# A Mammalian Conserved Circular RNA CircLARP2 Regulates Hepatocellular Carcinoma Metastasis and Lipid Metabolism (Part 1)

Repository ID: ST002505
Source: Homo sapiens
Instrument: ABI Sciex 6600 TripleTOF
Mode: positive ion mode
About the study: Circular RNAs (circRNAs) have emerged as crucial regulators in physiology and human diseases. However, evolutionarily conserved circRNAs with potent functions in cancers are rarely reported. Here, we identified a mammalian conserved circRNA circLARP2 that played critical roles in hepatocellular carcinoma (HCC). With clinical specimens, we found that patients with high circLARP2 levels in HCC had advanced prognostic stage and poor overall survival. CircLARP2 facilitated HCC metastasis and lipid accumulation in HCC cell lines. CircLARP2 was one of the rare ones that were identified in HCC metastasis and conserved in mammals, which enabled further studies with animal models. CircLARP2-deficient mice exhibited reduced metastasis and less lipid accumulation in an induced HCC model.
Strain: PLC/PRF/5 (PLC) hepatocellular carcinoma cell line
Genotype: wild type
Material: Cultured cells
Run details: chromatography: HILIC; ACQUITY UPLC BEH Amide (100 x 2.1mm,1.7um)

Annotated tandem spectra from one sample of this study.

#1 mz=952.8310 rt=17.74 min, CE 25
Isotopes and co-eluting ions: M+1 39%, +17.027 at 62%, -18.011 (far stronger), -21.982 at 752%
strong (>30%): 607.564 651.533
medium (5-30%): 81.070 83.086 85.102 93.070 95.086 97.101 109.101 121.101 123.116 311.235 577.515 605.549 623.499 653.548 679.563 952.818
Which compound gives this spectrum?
C61H110NO6+; most likely C61H106O6 as [M+NH4]+. No structure assigned. Likely class: Glycerolipids.
Fragment ions: 651.533 = C43H71O4+; 607.564 = C39H75O4+; 605.549 = C39H73O4+; 123.116 = C9H15+; 121.101 = C9H13+; 109.101 = C8H13+; 97.101 = C7H13+; 95.086 = C7H11+; 93.070 = C7H9+; 85.102 = C6H13+; 83.086 = C6H11+; 81.070 = C6H9+

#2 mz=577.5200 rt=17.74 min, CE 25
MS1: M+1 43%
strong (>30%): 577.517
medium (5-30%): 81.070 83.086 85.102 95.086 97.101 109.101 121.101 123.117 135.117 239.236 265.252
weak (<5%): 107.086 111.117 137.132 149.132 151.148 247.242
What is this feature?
The ion is C37H69O4+. Likely class: Glycerolipids.
Fragment ions: 577.517 = C37H69O4+ precursor; 265.252 = C18H33O+; 247.242 = C18H31+; 239.236 = C16H31O+; 151.148 = C11H19+; 149.132 = C11H17+; 137.132 = C10H17+; 135.117 = C10H15+; 123.117 = C9H15+; 121.101 = C9H13+; 111.117 = C8H15+; 109.101 = C8H13+; 107.086 = C8H11+; 97.101 = C7H13+; 95.086 = C7H11+; 85.102 = C6H13+; 83.086 = C6H11+; 81.070 = C6H9+

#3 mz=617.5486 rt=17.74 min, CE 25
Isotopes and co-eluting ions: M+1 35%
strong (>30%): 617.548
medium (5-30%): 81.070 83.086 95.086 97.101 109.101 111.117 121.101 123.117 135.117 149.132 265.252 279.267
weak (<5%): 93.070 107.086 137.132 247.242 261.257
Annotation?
The ion is C40H73O4+. Likely class: Glycerolipids.
Fragment ions: 617.548 = C40H73O4+ precursor; 279.267 = C19H35O+; 265.252 = C18H33O+; 261.257 = C19H33+; 247.242 = C18H31+; 149.132 = C11H17+; 137.132 = C10H17+; 135.117 = C10H15+; 123.117 = C9H15+; 121.101 = C9H13+; 111.117 = C8H15+; 109.101 = C8H13+; 107.086 = C8H11+; 97.101 = C7H13+; 95.086 = C7H11+; 93.070 = C7H9+; 83.086 = C6H11+; 81.070 = C6H9+

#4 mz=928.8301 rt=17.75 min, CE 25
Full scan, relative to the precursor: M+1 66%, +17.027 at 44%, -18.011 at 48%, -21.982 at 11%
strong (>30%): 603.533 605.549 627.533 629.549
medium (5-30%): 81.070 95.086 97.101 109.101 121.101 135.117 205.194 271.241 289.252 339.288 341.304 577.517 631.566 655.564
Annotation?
Level 3: TG 56:4 | C59H106O6 | [M+NH4]+. Sum composition; the individual chains are not resolved.
Fragment ions: 631.566 = C41H75O4+; 629.549 = C41H73O4+; 605.549 = C39H73O4+; 341.304 = C21H41O3+; 339.288 = C21H39O3+; 289.252 = C20H33O+; 271.241 = C20H31+; 205.194 = C15H25+; 135.117 = C10H15+; 121.101 = C9H13+; 109.101 = C8H13+; 97.101 = C7H13+; 95.086 = C7H11+; 81.070 = C6H9+

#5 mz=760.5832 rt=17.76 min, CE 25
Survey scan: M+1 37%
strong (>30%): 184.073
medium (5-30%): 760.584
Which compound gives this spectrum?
C42H83NO8P+; most likely C42H82NO8P as [M+H]+. No structure assigned. Likely class: Glycerophospholipids.
Fragment ions: 760.584 = C42H83NO8P+ precursor; 184.073 = C5H15NO4P+

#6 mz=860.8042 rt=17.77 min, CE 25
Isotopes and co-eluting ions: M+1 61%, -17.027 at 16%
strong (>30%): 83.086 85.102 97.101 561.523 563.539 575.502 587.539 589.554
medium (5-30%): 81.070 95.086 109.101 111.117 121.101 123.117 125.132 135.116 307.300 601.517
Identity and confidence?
Best ion formula, uncertain: C55H106NO5+.
Fragment ions: 589.554 = C39H73O3+; 587.539 = C39H71O3+; 575.502 = C37H67O4+; 563.539 = C37H71O3+; 561.523 = C37H69O3+; 307.300 = C21H39O+; 135.116 = C10H15+; 125.132 = C9H17+; 123.117 = C9H15+; 121.101 = C9H13+; 111.117 = C8H15+; 109.101 = C8H13+; 97.101 = C7H13+; 95.086 = C7H11+; 85.102 = C6H13+; 83.086 = C6H11+; 81.070 = C6H9+

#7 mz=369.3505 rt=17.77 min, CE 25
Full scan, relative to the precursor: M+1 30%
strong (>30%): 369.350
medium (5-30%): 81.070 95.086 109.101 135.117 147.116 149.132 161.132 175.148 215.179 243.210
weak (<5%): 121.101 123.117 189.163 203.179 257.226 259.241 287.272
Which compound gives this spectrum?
The ion is C27H45+. Likely class: Steroids and steroid derivatives.
Fragment ions: 369.350 = C27H45+ precursor; 259.241 = C19H31+; 257.226 = C19H29+; 243.210 = C18H27+; 215.179 = C16H23+; 203.179 = C15H23+; 189.163 = C14H21+; 175.148 = C13H19+; 161.132 = C12H17+; 149.132 = C11H17+; 147.116 = C11H15+; 135.117 = C10H15+; 123.117 = C9H15+; 121.101 = C9H13+; 109.101 = C8H13+; 95.086 = C7H11+; 81.070 = C6H9+

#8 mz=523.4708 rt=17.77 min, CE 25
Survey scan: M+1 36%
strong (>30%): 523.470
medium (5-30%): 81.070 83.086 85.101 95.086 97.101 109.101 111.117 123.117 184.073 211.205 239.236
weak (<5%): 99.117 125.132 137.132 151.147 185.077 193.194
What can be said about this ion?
Level 4: C33H63O4+.
Fragment ions: 523.470 = C33H63O4+ precursor; 239.236 = C16H31O+; 211.205 = C14H27O+; 137.132 = C10H17+; 125.132 = C9H17+; 123.117 = C9H15+; 111.117 = C8H15+; 109.101 = C8H13+; 99.117 = C7H15+; 97.101 = C7H13+; 95.086 = C7H11+; 85.101 = C6H13+; 83.086 = C6H11+; 81.070 = C6H9+

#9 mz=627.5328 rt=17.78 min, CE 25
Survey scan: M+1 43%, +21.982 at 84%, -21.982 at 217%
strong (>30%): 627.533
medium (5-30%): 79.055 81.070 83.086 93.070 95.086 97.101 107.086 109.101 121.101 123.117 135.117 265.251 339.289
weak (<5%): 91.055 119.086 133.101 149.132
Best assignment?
The ion is C41H71O4+. Likely class: Glycerolipids.
Fragment ions: 627.533 = C41H71O4+ precursor; 339.289 = C21H39O3+; 149.132 = C11H17+; 135.117 = C10H15+; 133.101 = C10H13+; 123.117 = C9H15+; 121.101 = C9H13+; 119.086 = C9H11+; 109.101 = C8H13+; 107.086 = C8H11+; 97.101 = C7H13+; 95.086 = C7H11+; 93.070 = C7H9+; 91.055 = C7H7+; 83.086 = C6H11+; 81.070 = C6H9+; 79.055 = C6H7+

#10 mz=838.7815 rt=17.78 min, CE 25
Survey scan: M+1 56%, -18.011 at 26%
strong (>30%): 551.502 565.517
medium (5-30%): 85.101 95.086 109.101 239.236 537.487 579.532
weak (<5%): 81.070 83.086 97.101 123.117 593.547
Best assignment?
triacylglycerol; TG 49:0; C52H100O6; [M+NH4]+.
Fragment ions: 551.502 = C35H67O4+; 537.487 = C34H65O4+; 109.101 = C8H13+; 97.101 = C7H13+; 95.086 = C7H11+; 85.101 = C6H13+; 83.086 = C6H11+; 81.070 = C6H9+

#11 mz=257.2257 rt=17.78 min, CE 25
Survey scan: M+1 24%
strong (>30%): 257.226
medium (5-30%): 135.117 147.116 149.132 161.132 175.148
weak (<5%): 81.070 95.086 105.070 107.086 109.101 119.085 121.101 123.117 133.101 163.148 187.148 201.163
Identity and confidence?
The ion is C19H29+. Likely class: Steroids and steroid derivatives.
Fragment ions: 257.226 = C19H29+ precursor; 201.163 = C15H21+ (loss of C4H8); 187.148 = C14H19+ (loss of C5H10); 175.148 = C13H19+ (loss of C6H10); 163.148 = C12H19+ (loss of C7H10); 161.132 = C12H17+ (loss of C7H12); 149.132 = C11H17+; 147.116 = C11H15+; 135.117 = C10H15+; 133.101 = C10H13+; 123.117 = C9H15+; 121.101 = C9H13+; 119.085 = C9H11+; 109.101 = C8H13+; 107.086 = C8H11+; 105.070 = C8H9+; 95.086 = C7H11+; 81.070 = C6H9+

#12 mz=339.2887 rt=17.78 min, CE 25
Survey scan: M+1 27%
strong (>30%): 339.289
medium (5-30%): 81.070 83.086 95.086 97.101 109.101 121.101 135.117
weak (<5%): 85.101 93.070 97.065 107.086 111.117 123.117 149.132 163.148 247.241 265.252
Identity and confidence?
The ion is C21H39O3+. Likely class: Glycerolipids. May be an in-source fragment.
Fragment ions: 339.289 = C21H39O3+ precursor; 265.252 = C18H33O+ (loss of C3H6O2); 247.241 = C18H31+ (loss of C3H8O3); 163.148 = C12H19+; 149.132 = C11H17+; 135.117 = C10H15+; 123.117 = C9H15+; 121.101 = C9H13+; 111.117 = C8H15+; 109.101 = C8H13+; 107.086 = C8H11+; 97.101 = C7H13+; 97.065 = C6H9O+; 95.086 = C7H11+; 93.070 = C7H9+; 85.101 = C6H13+; 83.086 = C6H11+; 81.070 = C6H9+

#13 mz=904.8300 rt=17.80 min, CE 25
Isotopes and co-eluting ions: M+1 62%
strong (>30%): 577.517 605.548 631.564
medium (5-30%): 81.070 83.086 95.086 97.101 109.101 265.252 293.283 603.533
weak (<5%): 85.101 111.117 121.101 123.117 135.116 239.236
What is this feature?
Level 3: TG 54:2 | C57H106O6 | [M+NH4]+.
Fragment ions: 265.252 = C18H33O+; 239.236 = C16H31O+; 135.116 = C10H15+; 123.117 = C9H15+; 121.101 = C9H13+; 111.117 = C8H15+; 109.101 = C8H13+; 97.101 = C7H13+; 95.086 = C7H11+; 83.086 = C6H11+; 81.070 = C6H9+

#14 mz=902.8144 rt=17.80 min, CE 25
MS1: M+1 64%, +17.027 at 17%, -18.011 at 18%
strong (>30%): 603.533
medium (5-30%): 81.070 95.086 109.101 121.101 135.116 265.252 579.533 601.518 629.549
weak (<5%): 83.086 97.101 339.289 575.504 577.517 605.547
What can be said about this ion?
[M+NH4]+ of TG 54:3, C57H104O6 (rule-based lipid annotation).
Fragment ions: 629.549 = C41H73O4+; 601.518 = C39H69O4+; 579.533 = C37H71O4+; 265.252 = C18H33O+; 135.116 = C10H15+; 121.101 = C9H13+; 109.101 = C8H13+; 97.101 = C7H13+; 95.086 = C7H11+; 83.086 = C6H11+; 81.070 = C6H9+

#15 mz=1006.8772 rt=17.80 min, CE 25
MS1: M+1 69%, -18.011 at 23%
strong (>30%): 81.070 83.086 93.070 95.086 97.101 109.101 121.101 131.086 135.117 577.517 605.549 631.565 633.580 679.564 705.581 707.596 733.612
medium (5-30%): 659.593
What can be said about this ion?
The ion is C65H116NO6+. Likely class: Glycerolipids.
Fragment ions: 733.612 = C49H81O4+; 707.596 = C47H79O4+; 705.581 = C47H77O4+; 631.565 = C41H75O4+; 605.549 = C39H73O4+; 577.517 = C37H69O4+; 135.117 = C10H15+; 131.086 = C10H11+; 121.101 = C9H13+; 109.101 = C8H13+; 97.101 = C7H13+; 95.086 = C7H11+; 93.070 = C7H9+; 83.086 = C6H11+; 81.070 = C6H9+

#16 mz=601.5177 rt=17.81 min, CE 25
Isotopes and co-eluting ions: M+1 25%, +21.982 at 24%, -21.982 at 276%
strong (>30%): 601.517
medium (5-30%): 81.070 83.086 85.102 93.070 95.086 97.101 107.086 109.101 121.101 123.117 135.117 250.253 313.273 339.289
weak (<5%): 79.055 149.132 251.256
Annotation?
The ion is C39H69O4+. Likely class: Glycerolipids.
Fragment ions: 601.517 = C39H69O4+ precursor; 339.289 = C21H39O3+; 313.273 = C19H37O3+; 149.132 = C11H17+; 135.117 = C10H15+; 123.117 = C9H15+; 121.101 = C9H13+; 109.101 = C8H13+; 107.086 = C8H11+; 97.101 = C7H13+; 95.086 = C7H11+; 93.070 = C7H9+; 85.102 = C6H13+; 83.086 = C6H11+; 81.070 = C6H9+; 79.055 = C6H7+

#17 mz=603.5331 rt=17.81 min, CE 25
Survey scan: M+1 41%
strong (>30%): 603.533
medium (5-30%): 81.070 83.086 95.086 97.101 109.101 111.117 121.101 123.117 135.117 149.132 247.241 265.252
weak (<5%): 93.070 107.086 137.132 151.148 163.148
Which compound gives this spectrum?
The ion is C39H71O4+. Likely class: Glycerolipids.
Fragment ions: 603.533 = C39H71O4+ precursor; 265.252 = C18H33O+; 247.241 = C18H31+; 163.148 = C12H19+; 151.148 = C11H19+; 149.132 = C11H17+; 137.132 = C10H17+; 135.117 = C10H15+; 123.117 = C9H15+; 121.101 = C9H13+; 111.117 = C8H15+; 109.101 = C8H13+; 107.086 = C8H11+; 97.101 = C7H13+; 95.086 = C7H11+; 93.070 = C7H9+; 83.086 = C6H11+; 81.070 = C6H9+

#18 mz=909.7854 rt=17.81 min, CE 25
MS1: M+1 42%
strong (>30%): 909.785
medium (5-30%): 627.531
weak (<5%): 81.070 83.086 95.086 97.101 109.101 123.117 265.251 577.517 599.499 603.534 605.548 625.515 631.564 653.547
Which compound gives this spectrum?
C57H106NaO6+; most likely C57H106O6 as [M+Na]+. No structure assigned. Likely class: Glycerolipids.
Fragment ions: 909.785 = C57H106NaO6+ precursor; 653.547 = C41H74NaO4+; 627.531 = C39H72NaO4+; 625.515 = C39H70NaO4+; 605.548 = C37H74NaO4+; 577.517 = C35H70NaO4+; 123.117 = C9H15+; 109.101 = C8H13+; 97.101 = C7H13+; 95.086 = C7H11+; 83.086 = C6H11+; 81.070 = C6H9+

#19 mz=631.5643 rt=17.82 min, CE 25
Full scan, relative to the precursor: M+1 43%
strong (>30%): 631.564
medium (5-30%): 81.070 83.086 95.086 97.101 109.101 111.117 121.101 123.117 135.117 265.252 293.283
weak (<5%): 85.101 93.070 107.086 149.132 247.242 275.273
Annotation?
The ion is C41H75O4+. Likely class: Glycerolipids.
Fragment ions: 631.564 = C41H75O4+ precursor; 275.273 = C20H35+; 265.252 = C18H33O+; 247.242 = C18H31+; 149.132 = C11H17+; 135.117 = C10H15+; 123.117 = C9H15+; 121.101 = C9H13+; 111.117 = C8H15+; 109.101 = C8H13+; 107.086 = C8H11+; 97.101 = C7H13+; 95.086 = C7H11+; 93.070 = C7H9+; 85.101 = C6H13+; 83.086 = C6H11+; 81.070 = C6H9+

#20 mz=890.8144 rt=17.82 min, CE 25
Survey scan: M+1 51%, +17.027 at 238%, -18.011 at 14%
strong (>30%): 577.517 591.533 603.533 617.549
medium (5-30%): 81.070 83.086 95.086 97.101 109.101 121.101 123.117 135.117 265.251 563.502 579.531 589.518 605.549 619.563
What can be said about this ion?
Lipid: TG 53:2 (C56H104O6, [M+NH4]+).
Fragment ions: 617.549 = C40H73O4+; 605.549 = C39H73O4+; 603.533 = C39H71O4+; 591.533 = C38H71O4+; 589.518 = C38H69O4+; 577.517 = C37H69O4+; 563.502 = C36H67O4+; 135.117 = C10H15+; 123.117 = C9H15+; 121.101 = C9H13+; 109.101 = C8H13+; 97.101 = C7H13+; 95.086 = C7H11+; 83.086 = C6H11+; 81.070 = C6H9+

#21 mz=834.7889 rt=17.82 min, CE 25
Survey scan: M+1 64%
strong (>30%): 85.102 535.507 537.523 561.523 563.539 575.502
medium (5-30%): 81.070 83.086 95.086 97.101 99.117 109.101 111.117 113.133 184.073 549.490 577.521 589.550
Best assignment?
C53H104NO5+; most likely C53H100O5 as [M+NH4]+. No structure assigned. Likely class: Glycerolipids.
Fragment ions: 577.521 = C37H69O4+; 563.539 = C37H71O3+; 561.523 = C37H69O3+; 537.523 = C35H69O3+; 535.507 = C35H67O3+; 113.133 = C8H17+; 111.117 = C8H15+; 109.101 = C8H13+; 99.117 = C7H15+; 97.101 = C7H13+; 95.086 = C7H11+; 85.102 = C6H13+; 83.086 = C6H11+; 81.070 = C6H9+

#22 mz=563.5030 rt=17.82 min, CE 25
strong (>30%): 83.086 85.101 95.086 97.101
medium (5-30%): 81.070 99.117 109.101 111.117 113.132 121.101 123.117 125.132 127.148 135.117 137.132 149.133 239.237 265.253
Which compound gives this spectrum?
C36H67O4+; most likely C36H68O5 as [M+H-H2O]+. No structure assigned. Likely class: Glycerolipids.
Fragment ions: 265.253 = C18H33O+; 239.237 = C16H31O+; 149.133 = C11H17+; 137.132 = C10H17+; 135.117 = C10H15+; 127.148 = C9H19+; 125.132 = C9H17+; 123.117 = C9H15+; 121.101 = C9H13+; 113.132 = C8H17+; 111.117 = C8H15+; 109.101 = C8H13+; 99.117 = C7H15+; 97.101 = C7H13+; 95.086 = C7H11+; 85.101 = C6H13+; 83.086 = C6H11+; 81.070 = C6H9+

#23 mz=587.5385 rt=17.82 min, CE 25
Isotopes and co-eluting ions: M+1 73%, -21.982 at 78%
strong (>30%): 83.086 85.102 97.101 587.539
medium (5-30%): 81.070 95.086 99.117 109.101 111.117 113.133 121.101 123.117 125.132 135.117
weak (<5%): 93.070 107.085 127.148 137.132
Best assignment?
The ion is C39H71O3+. This ion alone may not settle the call.
Fragment ions: 587.539 = C39H71O3+ precursor; 137.132 = C10H17+; 135.117 = C10H15+; 127.148 = C9H19+; 125.132 = C9H17+; 123.117 = C9H15+; 121.101 = C9H13+; 113.133 = C8H17+; 111.117 = C8H15+; 109.101 = C8H13+; 107.085 = C8H11+; 99.117 = C7H15+; 97.101 = C7H13+; 95.086 = C7H11+; 93.070 = C7H9+; 85.102 = C6H13+; 83.086 = C6H11+; 81.070 = C6H9+

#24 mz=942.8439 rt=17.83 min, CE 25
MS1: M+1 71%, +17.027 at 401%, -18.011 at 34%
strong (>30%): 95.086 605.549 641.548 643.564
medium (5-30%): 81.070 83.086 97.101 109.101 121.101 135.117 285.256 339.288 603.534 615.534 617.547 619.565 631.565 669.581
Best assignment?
[M+NH4]+ of TG 57:4, C60H108O6 (rule-based lipid annotation).
Fragment ions: 669.581 = C44H77O4+; 643.564 = C42H75O4+; 631.565 = C41H75O4+; 619.565 = C40H75O4+; 615.534 = C40H71O4+; 605.549 = C39H73O4+; 603.534 = C39H71O4+; 135.117 = C10H15+; 121.101 = C9H13+; 109.101 = C8H13+; 97.101 = C7H13+; 95.086 = C7H11+; 83.086 = C6H11+; 81.070 = C6H9+

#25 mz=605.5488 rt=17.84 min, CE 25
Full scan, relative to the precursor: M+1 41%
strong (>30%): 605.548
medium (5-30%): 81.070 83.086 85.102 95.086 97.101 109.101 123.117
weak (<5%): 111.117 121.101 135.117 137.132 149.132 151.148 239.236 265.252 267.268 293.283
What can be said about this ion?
The ion is C39H73O4+. Likely class: Glycerolipids.
Fragment ions: 605.548 = C39H73O4+ precursor; 293.283 = C20H37O+; 267.268 = C18H35O+; 265.252 = C18H33O+; 239.236 = C16H31O+; 151.148 = C11H19+; 149.132 = C11H17+; 137.132 = C10H17+; 135.117 = C10H15+; 123.117 = C9H15+; 121.101 = C9H13+; 111.117 = C8H15+; 109.101 = C8H13+; 97.101 = C7H13+; 95.086 = C7H11+; 85.102 = C6H13+; 83.086 = C6H11+; 81.070 = C6H9+

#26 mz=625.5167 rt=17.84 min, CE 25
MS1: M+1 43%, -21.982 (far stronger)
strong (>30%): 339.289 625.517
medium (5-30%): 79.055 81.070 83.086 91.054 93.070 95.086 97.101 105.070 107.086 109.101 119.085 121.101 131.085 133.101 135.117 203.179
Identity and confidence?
C41H69O4+; most likely C41H70O5 as [M+H-H2O]+. No structure assigned. Likely class: Glycerolipids.
Fragment ions: 625.517 = C41H69O4+ precursor; 339.289 = C21H39O3+; 203.179 = C15H23+; 135.117 = C10H15+; 133.101 = C10H13+; 131.085 = C10H11+; 121.101 = C9H13+; 119.085 = C9H11+; 109.101 = C8H13+; 107.086 = C8H11+; 105.070 = C8H9+; 97.101 = C7H13+; 95.086 = C7H11+; 93.070 = C7H9+; 91.054 = C7H7+; 83.086 = C6H11+; 81.070 = C6H9+; 79.055 = C6H7+

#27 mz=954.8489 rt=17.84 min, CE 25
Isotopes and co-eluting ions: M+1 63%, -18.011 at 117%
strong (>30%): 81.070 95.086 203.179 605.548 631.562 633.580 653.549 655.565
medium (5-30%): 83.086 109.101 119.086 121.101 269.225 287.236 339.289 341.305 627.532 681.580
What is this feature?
[M+NH4]+ of TG 58:5, C61H108O6 (rule-based lipid annotation). Only the total of carbons and double bonds is known.
Fragment ions: 681.580 = C45H77O4+; 655.565 = C43H75O4+; 653.549 = C43H73O4+; 633.580 = C41H77O4+; 341.305 = C21H41O3+; 339.289 = C21H39O3+; 287.236 = C20H31O+; 203.179 = C15H23+; 121.101 = C9H13+; 119.086 = C9H11+; 109.101 = C8H13+; 95.086 = C7H11+; 83.086 = C6H11+; 81.070 = C6H9+

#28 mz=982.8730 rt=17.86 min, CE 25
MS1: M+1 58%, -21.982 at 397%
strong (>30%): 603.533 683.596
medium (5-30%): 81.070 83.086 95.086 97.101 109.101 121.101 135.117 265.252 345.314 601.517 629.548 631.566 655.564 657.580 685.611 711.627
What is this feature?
C63H116NO6+; most likely C63H112O6 as [M+NH4]+. No structure assigned. Likely class: Glycerolipids.
Fragment ions: 711.627 = C47H83O4+; 685.611 = C45H81O4+; 683.596 = C45H79O4+; 657.580 = C43H77O4+; 655.564 = C43H75O4+; 631.566 = C41H75O4+; 603.533 = C39H71O4+; 601.517 = C39H69O4+; 345.314 = C24H41O+; 265.252 = C18H33O+; 135.117 = C10H15+; 121.101 = C9H13+; 109.101 = C8H13+; 97.101 = C7H13+; 95.086 = C7H11+; 83.086 = C6H11+; 81.070 = C6H9+

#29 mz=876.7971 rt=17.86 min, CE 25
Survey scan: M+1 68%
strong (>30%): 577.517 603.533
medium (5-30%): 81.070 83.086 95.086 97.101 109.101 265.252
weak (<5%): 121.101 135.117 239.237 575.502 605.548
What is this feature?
Level 3: TG 52:2 | C55H102O6 | [M+NH4]+.
Fragment ions: 603.533 = C39H71O4+; 121.101 = C9H13+; 109.101 = C8H13+; 97.101 = C7H13+; 95.086 = C7H11+; 83.086 = C6H11+; 81.070 = C6H9+
